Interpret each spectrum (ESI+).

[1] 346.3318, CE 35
57.071 | 2
67.055 | 2
70.066 | 4 C4H8N+
71.086 | 1
72.082 | 3 C4H10N+
81.071 | 3 C6H9+
83.086 | 1
84.081 | 4 C5H10N+
86.097 | 2 C5H12N+
88.076 | 8 C4H10NO+
102.092 | 22 C5H12NO+
109.101 | 2
123.117 | 9 C9H15+
128.107 | 1
143.094 | 4
145.050 | 4
146.118 | 1
173.117 | 1
201.123 | 1
202.108 | 8
216.124 | 1
246.134 | 5
284.295 | 54 C18H38NO+ (loss of C2H6O2)
285.299 | 2
328.321 | 4
346.332 | 100 C20H44NO3+ (precursor)
Identity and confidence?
The ion is C20H44NO3+. Eluted at 3.1 min.
Ranked candidates: 2-[2-(2-hydroxyethoxy)ethyl-tetradecylamino]ethanol, CCCCCCCCCCCCCCN(CCO)CCOCCO as [M+H]+ 25%; Glycol stearate, CCCCCCCCCCCCCCCCCC(=O)OCCO as [M+NH4]+ 3%; something else 72%

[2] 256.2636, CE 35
57.071 | 3 C4H9+
64.066 | 1
69.071 | 1 C5H9+
71.086 | 1 C5H11+
74.061 | 2 C3H8NO+
83.086 | 1 C6H11+
85.102 | 1 C6H13+
88.076 | 8 C4H10NO+
95.086 | 1 C7H11+
97.102 | 1 C7H13+
100.076 | 1 C5H10NO+
102.092 | 6 C5H12NO+
110.072 | 1
116.107 | 2 C6H14NO+
130.123 | 1 C7H16NO+
144.138 | 1 C8H18NO+
158.154 | 1 C9H20NO+ (loss of C7H14)
256.264 | 100 C16H34NO+ (precursor)
What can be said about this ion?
[M+H]+, C16H33NO, CCCCCCCCCCCCCCCC(N)=O, Palmitamide [level 2] Lipid shorthand: FA 16:0 amide. Chain, branch and double-bond positions are not determined. Eluted at 3.1 min.

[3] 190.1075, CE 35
70.066 | 6 C4H8N+
72.082 | 84 C4H10N+
73.085 | 7
74.061 | 32 C3H8NO+
84.045 | 13 C4H6NO+
84.081 | 38 C5H10N+
86.061 | 60 C4H8NO+
86.097 | 100 C5H12N+
87.064 | 8
87.101 | 9
88.022 | 6
98.061 | 25 C5H8NO+ (loss of C3H8O3)
102.056 | 5 C4H8NO2+ (loss of C4H8O2)
112.076 | 10 C6H10NO+ (loss of C2H6O3)
116.071 | 36 C5H10NO2+ (loss of C3H6O2)
118.087 | 19 C5H12NO2+ (loss of C3H4O2)
120.066 | 8 C4H10NO3+ (loss of C4H6O)
126.092 | 52 C7H12NO+ (loss of CH2O2 + H2O)
127.095 | 6
130.032 | 5
130.050 | 30 C5H8NO3+ (loss of C3H8O)
130.065 | 8
130.087 | 11 C6H12NO2+ (loss of C2H4O2)
131.086 | 5
132.102 | 19 C6H14NO2+ (loss of C2H2O2)
143.118 | 21
144.048 | 7
144.081 | 11
144.102 | 40 C7H14NO2+ (loss of CH2O2)
146.027 | 13
149.024 | 18
158.027 | 6
162.055 | 15
172.097 | 10 C8H14NO3+ (loss of H2O)
173.133 | 7
190.108 | 25 C8H16NO4+ (precursor)
What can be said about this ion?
The ion is C8H16NO4+. Class: Carboxylic acids and derivatives. Eluted at 3.1 min.

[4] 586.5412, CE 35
55.055 | 7 C4H7+
57.071 | 33 C4H9+
67.055 | 10 C5H7+
69.071 | 11 C5H9+
70.066 | 38
71.086 | 26 C5H11+
72.082 | 9
81.071 | 23 C6H9+
83.086 | 15 C6H11+
84.081 | 6
85.102 | 23 C6H13+
86.097 | 17
89.060 | 8
95.086 | 32 C7H11+
97.102 | 10 C7H13+
102.092 | 6
109.102 | 15 C8H13+
123.117 | 15 C9H15+
127.087 | 14
155.082 | 14
171.077 | 17
171.113 | 9
187.108 | 7
202.108 | 9 C9H16NO4+
239.237 | 13 C16H31O+
244.129 | 12
247.111 | 16
256.265 | 6 C16H34NO+
298.311 | 12 C19H40NO+
299.312 | 8
313.274 | 100 C19H37O3+
314.278 | 11
474.317 | 8
551.505 | 48 C35H67O4+ (loss of H2O + NH3)
552.510 | 6
568.553 | 6
What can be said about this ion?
The ion is C35H72NO5+. Class: Glycerolipids. Eluted at 3.1 min.

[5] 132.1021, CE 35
85.048 | 3
86.097 | 100 C5H12N+ (loss of CH2O2)
Which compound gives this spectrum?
The ion is C6H14NO2+. Class: Carboxylic acids and derivatives. Eluted at 3.1 min.

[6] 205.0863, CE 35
57.071 | 13 C4H9+
60.045 | 4
72.082 | 13
76.076 | 3
84.045 | 4
86.097 | 4
87.045 | 4 C4H7O2+
102.056 | 3
116.071 | 3
118.087 | 4
120.081 | 2
121.029 | 4
130.087 | 3
149.024 | 100 C8H5O3+ (loss of C4H8)
150.027 | 4
158.118 | 5
159.113 | 3
160.043 | 3
188.129 | 2
Identity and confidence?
The ion is C12H13O3+. Eluted at 3.1 min.
Ranked candidates for C12H14O4 [M+H-H2O]+: Diethyl phthalate, CCOC(=O)c1ccccc1C(=O)OCC 22%; Monobutyl phthalate, CCCCOC(=O)c1ccccc1C(=O)O 8%; something else 70%

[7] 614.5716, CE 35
55.055 | 8 C4H7+
57.034 | 8 C3H5O+
57.071 | 43 C4H9+
67.055 | 9 C5H7+
69.071 | 14 C5H9+
70.066 | 16
71.086 | 50 C5H11+
72.082 | 6
81.071 | 23 C6H9+
83.086 | 20 C6H11+
84.082 | 5
85.102 | 32 C6H13+
86.097 | 5
95.086 | 35 C7H11+
97.102 | 12 C7H13+
109.102 | 27 C8H13+
111.117 | 7 C8H15+
116.071 | 4
123.117 | 16 C9H15+
137.132 | 6 C10H17+
155.082 | 5
189.087 | 7
202.108 | 4 C9H16NO4+
229.155 | 5
239.237 | 12 C16H31O+
247.112 | 5
256.264 | 12 C16H34NO+
284.295 | 12 C18H38NO+
299.062 | 4
313.274 | 98
314.278 | 7
341.305 | 100 C21H41O3+
342.309 | 11
357.068 | 6
579.535 | 54 C37H71O4+ (loss of H2O + NH3)
580.537 | 10
Best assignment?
The ion is C37H76NO5+. Class: Glycerolipids. Eluted at 3.1 min.

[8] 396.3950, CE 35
59.061 | 100 C2H7N2+
70.066 | 53 C4H8N+
71.937 | 8
81.071 | 11 C6H9+
82.993 | 6
84.082 | 11 C5H10N+
86.097 | 13 C5H12N+
90.000 | 6
110.072 | 34 C5H8N3+
114.092 | 11 C6H12NO+
119.086 | 38 C9H11+
120.081 | 7 C8H10N+
122.072 | 6
123.117 | 23 C9H15+
127.055 | 6
127.170 | 6
136.076 | 7 C8H10NO+
143.095 | 11
145.050 | 15
153.066 | 7
156.077 | 11
202.108 | 26
227.115 | 7
234.749 | 7
251.151 | 8
257.861 | 7
273.022 | 6
304.869 | 14
Best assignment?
The ion is C24H50N3O+. Another ion of the same compound would help confirm this. Eluted at 3.1 min.

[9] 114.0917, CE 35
55.055 | 2 C4H7+ (loss of C2H5NO)
58.896 | 2
58.925 | 2
66.921 | 2
68.050 | 3 C4H6N+ (loss of C2H6O)
69.015 | 2
69.071 | 6 C5H9+ (loss of CH3NO)
69.077 | 2
70.066 | 3 C4H8N+ (loss of C2H4O)
72.045 | 3 C3H6NO+ (loss of C3H6)
72.082 | 5 C4H10N+ (loss of C2H2O)
79.055 | 7 C6H7+ (loss of H2O + NH3)
86.061 | 17 C4H8NO+ (loss of C2H4)
96.081 | 7 C6H10N+ (loss of H2O)
97.065 | 2 C6H9O+ (loss of NH3)
114.092 | 100 C6H12NO+ (precursor)
What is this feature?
Ion C6H12NO+, likely [M+H]+ of C6H11NO; structure open. Eluted at 3.1 min.
Ranked candidates for C6H11NO [M+H]+: Caprolactam, OC1=NCCCCC1 39%; something else 61%

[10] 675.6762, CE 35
55.055 | 13 C4H7+
57.071 | 18 C4H9+
67.055 | 8 C5H7+
69.071 | 28 C5H9+
70.066 | 12 C4H8N+
71.086 | 15 C5H11+
81.071 | 25 C6H9+
83.086 | 39 C6H11+
85.102 | 8 C6H13+
93.071 | 10 C7H9+
95.086 | 27 C7H11+
97.065 | 8 C6H9O+
97.102 | 42 C7H13+
100.076 | 14 C5H10NO+
107.086 | 12 C8H11+
109.102 | 19 C8H13+
111.081 | 11 C7H11O+
111.117 | 19 C8H15+
114.092 | 17 C6H12NO+
121.102 | 22 C9H13+
123.117 | 13 C9H15+
125.096 | 10 C8H13O+
128.107 | 13 C7H14NO+
135.117 | 25 C10H15+
139.112 | 9 C9H15O+
142.123 | 8 C8H16NO+
149.133 | 20 C11H17+
156.139 | 6 C9H18NO+
163.148 | 12 C12H19+
202.764 | 7
244.129 | 10
303.305 | 35 C22H39+
304.874 | 10
321.315 | 42 C22H41O+
338.342 | 100 C22H44NO+
339.345 | 9
Identity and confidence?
The ion is C44H87N2O2+. Class: Fatty Acyls. Eluted at 3.1 min.

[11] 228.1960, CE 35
55.055 | 8 C4H7+
67.055 | 14 C5H7+
69.071 | 11 C5H9+
70.066 | 100 C4H8N+
72.082 | 16 C4H10N+
81.071 | 21 C6H9+
83.086 | 19 C6H11+
84.045 | 13 C4H6NO+
86.097 | 32 C5H12N+
93.071 | 5 C7H9+
95.086 | 55 C7H11+
97.102 | 12 C7H13+
109.102 | 30 C8H13+
110.072 | 9
111.081 | 5 C7H11O+
116.071 | 53 C5H10NO2+
118.087 | 9 C5H12NO2+
119.086 | 10 C9H11+
123.117 | 6 C9H15+
125.071 | 5
133.102 | 11 C10H13+ (loss of C3H13NO2)
141.102 | 8
147.117 | 5 C11H15+ (loss of C2H11NO2)
151.148 | 5 C11H19+ (loss of C2H7NO2)
156.077 | 7
169.098 | 5
175.148 | 30 C13H19+ (loss of 2 H2O + NH3)
181.097 | 31
182.093 | 4
183.113 | 25
184.043 | 20
193.159 | 14 C13H21O+ (loss of H2O + NH3)
211.108 | 15
211.170 | 4 C13H23O2+ (loss of NH3)
212.038 | 9
228.196 | 4 C13H26NO2+ (precursor)
What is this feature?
The ion is C13H26NO2+. Eluted at 3.1 min.

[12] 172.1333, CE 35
55.055 | 4
59.050 | 4
67.055 | 46 C5H7+
70.066 | 21 C4H8N+
71.050 | 3
72.045 | 6 C3H6NO+
72.082 | 5 C4H10N+
81.071 | 6 C6H9+ (loss of C3H9NO2)
83.086 | 7 C6H11+ (loss of C3H7NO2)
84.045 | 2
85.065 | 3
86.097 | 2
89.072 | 6
91.055 | 3
93.070 | 2
95.086 | 6 C7H11+ (loss of C2H7NO2)
98.061 | 2
109.102 | 100 C8H13+ (loss of CH5NO2)
110.105 | 4
111.081 | 4 C7H11O+ (loss of C2H7NO)
116.071 | 26 C5H10NO2+ (loss of C4H8)
119.086 | 10 C9H11+ (loss of 2 H2O + NH3)
125.108 | 13
126.055 | 9
126.092 | 4 C7H12NO+ (loss of C2H6O)
127.087 | 2
130.050 | 2
137.096 | 6 C9H13O+ (loss of H2O + NH3)
155.107 | 20 C9H15O2+ (loss of NH3)
172.133 | 4 C9H18NO2+ (precursor)
Annotation?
The ion is C9H18NO2+. Eluted at 3.1 min.

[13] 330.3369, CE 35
57.071 | 2 C4H9+
70.066 | 3 C4H8N+
71.086 | 1 C5H11+
85.102 | 1 C6H13+
86.097 | 1 C5H12N+
88.076 | 6 C4H10NO+
102.092 | 2 C5H12NO+
106.087 | 5 C4H12NO2+
286.311 | 1 C18H40NO+ (loss of C2H4O)
312.326 | 7 C20H42NO+ (loss of H2O)
313.330 | 1
330.337 | 100 C20H44NO2+ (precursor)
What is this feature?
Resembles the [M+H]+ spectrum of 2,2'-(Tetradecylimino)diethanol (CCCCCCCCCCCCCCN(CCO)CCO, m/z 302.3054); the precursor differs by +C2H4. That gives C20H43NO2 ([M+H]+). Reads as C2H4 more (chain two carbons longer, or two methyls). Treat the relationship as a lead only. Eluted at 3.2 min.

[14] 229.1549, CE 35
55.055 | 4
67.055 | 7 C5H7+
69.071 | 4 C5H9+
70.066 | 100 C4H8N+
72.082 | 12 C4H10N+
81.071 | 9 C6H9+
83.086 | 7 C6H11+
84.045 | 11 C4H6NO+
86.097 | 26 C5H12N+
90.055 | 4
95.086 | 20 C7H11+
97.102 | 4 C7H13+
98.061 | 2
109.102 | 11 C8H13+
115.087 | 4
116.071 | 46 C5H10NO2+
118.087 | 8 C5H12NO2+
125.071 | 3
126.055 | 5 C6H8NO2+
133.101 | 3
140.071 | 4 C7H10NO2+ (loss of C4H11NO)
141.102 | 3
156.048 | 4
159.077 | 5 C6H11N2O3+ (loss of C5H10)
175.148 | 11
176.152 | 3
181.097 | 31 C9H13N2O2+ (loss of C2H8O)
183.113 | 17 C9H15N2O2+ (loss of C2H6O)
183.149 | 4
184.043 | 37
184.108 | 11
193.159 | 4
211.108 | 6
212.038 | 5
212.103 | 3
229.155 | 30 C11H21N2O3+ (precursor)
What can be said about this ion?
Ion C11H21N2O3+, likely [M+H]+ of C11H20N2O3; structure open. Class: Carboxylic acids and derivatives. Eluted at 3.2 min.

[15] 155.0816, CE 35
55.055 | 1 C4H7+
58.066 | 1 C3H8N+ (loss of C4H3NO2)
67.055 | 10 C5H7+ (loss of C2H4N2O2)
70.066 | 12 C4H8N+ (loss of C3H3NO2)
81.071 | 2 C6H9+ (loss of CH2N2O2)
82.066 | 3 C5H8N+ (loss of C2H3NO2)
83.061 | 1 C4H7N2+ (loss of C3H4O2)
83.086 | 1 C6H11+ (loss of CN2O2)
84.081 | 1 C5H10N+ (loss of C2HNO2)
85.040 | 1 C3H5N2O+ (loss of C4H6O)
91.055 | 1
95.061 | 2 C5H7N2+ (loss of C2H4O2)
95.086 | 1
98.061 | 5 C5H8NO+ (loss of C2H3NO)
99.092 | 3 C5H11N2+ (loss of C2O2)
109.077 | 1 C6H9N2+ (loss of CH2O2)
109.102 | 4
110.060 | 1 C6H8NO+ (loss of CH3NO)
110.072 | 5
111.081 | 1
126.092 | 1
127.087 | 14 C6H11N2O+ (loss of CO)
137.071 | 3 C7H9N2O+ (loss of H2O)
138.055 | 1 C7H8NO2+ (loss of NH3)
155.082 | 100 C7H11N2O2+ (precursor)
Identity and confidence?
The ion is C7H11N2O2+. Class: Carboxylic acids and derivatives. Eluted at 3.2 min.

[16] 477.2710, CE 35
61.083 | 6
68.981 | 3
69.013 | 4
70.001 | 3
70.066 | 24 C4H8N+
72.082 | 33 C4H10N+
73.048 | 3
75.061 | 4
75.065 | 4
81.071 | 5 C6H9+
84.082 | 10 C5H10N+
86.097 | 7 C5H12N+
89.061 | 4
102.128 | 10 C6H16N+
116.071 | 60 C5H10NO2+
117.055 | 8 C5H9O3+
120.081 | 7 C8H10N+
123.117 | 7 C9H15+
136.076 | 100 C8H10NO+
137.079 | 4
139.051 | 4 C6H7N2O2+
143.095 | 4
145.050 | 6 C6H9O4+
171.149 | 64 C9H19N2O+
199.145 | 38 C10H19N2O2+
202.108 | 11 C9H16NO4+
216.123 | 3
262.108 | 6 C14H16NO4+
279.135 | 44 C14H19N2O4+
280.138 | 5
285.184 | 4
304.863 | 15
304.884 | 7
346.729 | 4
381.301 | 13
439.502 | 4
What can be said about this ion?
Ion C24H37N4O6+, likely [M+H]+ of C24H36N4O6; structure open. Class: Polypeptides. Eluted at 3.2 min.
Ranked candidates for C24H36N4O6 [M+H]+: CC(C)C(N)C(=O)NC(C(=O)NC(Cc1ccc(O)cc1)C(=O)N1CCCC1C(=O)O)C(C)C (in silico) 19%; something else 81%

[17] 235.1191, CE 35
70.066 | 6 C4H8N+
82.053 | 1
83.061 | 1
110.072 | 21 C5H8N3+
138.067 | 1 C6H8N3O+ (loss of C5H7NO)
162.103 | 6 C9H12N3+ (loss of C2H3NO2)
166.061 | 5 C7H8N3O2+ (loss of C4H7N)
190.098 | 1 C10H12N3O+ (loss of CH3NO)
207.124 | 6 C10H15N4O+ (loss of CO)
217.109 | 3 C11H13N4O+ (loss of H2O)
235.119 | 100 C11H15N4O2+ (precursor)
Which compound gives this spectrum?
Neutral formula C11H14N4O2 ([M+H]+); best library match Cyclo(his-pro), SMILES O=C1NC(Cc2cnc[nH]2)C(=O)N2CCCC12. Eluted at 3.2 min.

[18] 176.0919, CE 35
72.082 | 14 C4H10N+
84.045 | 16 C4H6NO+ (loss of C3H8O3)
84.082 | 3
85.029 | 6 C4H5O2+ (loss of C3H9NO2)
86.007 | 2
87.045 | 5 C4H7O2+ (loss of C3H7NO2)
88.040 | 3
112.022 | 3
112.076 | 100 C6H10NO+ (loss of CH2O2 + H2O)
113.080 | 2
118.087 | 5 C5H12NO2+ (loss of C2H2O2)
129.103 | 5
130.032 | 9
130.050 | 3
130.087 | 96 C6H12NO2+ (loss of CH2O2)
131.034 | 3
131.090 | 2
158.081 | 36 C7H12NO3+ (loss of H2O)
176.092 | 59 C7H14NO4+ (precursor)
Annotation?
The ion is C7H14NO4+. Class: Carboxylic acids and derivatives. Eluted at 3.2 min.

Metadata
Organism: Bacteroides fragilis
Mass spectrometer: Thermo Q-Exactive HF
Study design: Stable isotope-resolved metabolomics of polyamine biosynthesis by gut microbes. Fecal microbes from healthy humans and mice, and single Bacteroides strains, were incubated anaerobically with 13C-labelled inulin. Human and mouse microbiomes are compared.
Strain: ATCC 25285
Treatment: 13C-labelled inulin tracer
Material: microbial cells
Method: HILIC-HRMS
Time: 24 h
Data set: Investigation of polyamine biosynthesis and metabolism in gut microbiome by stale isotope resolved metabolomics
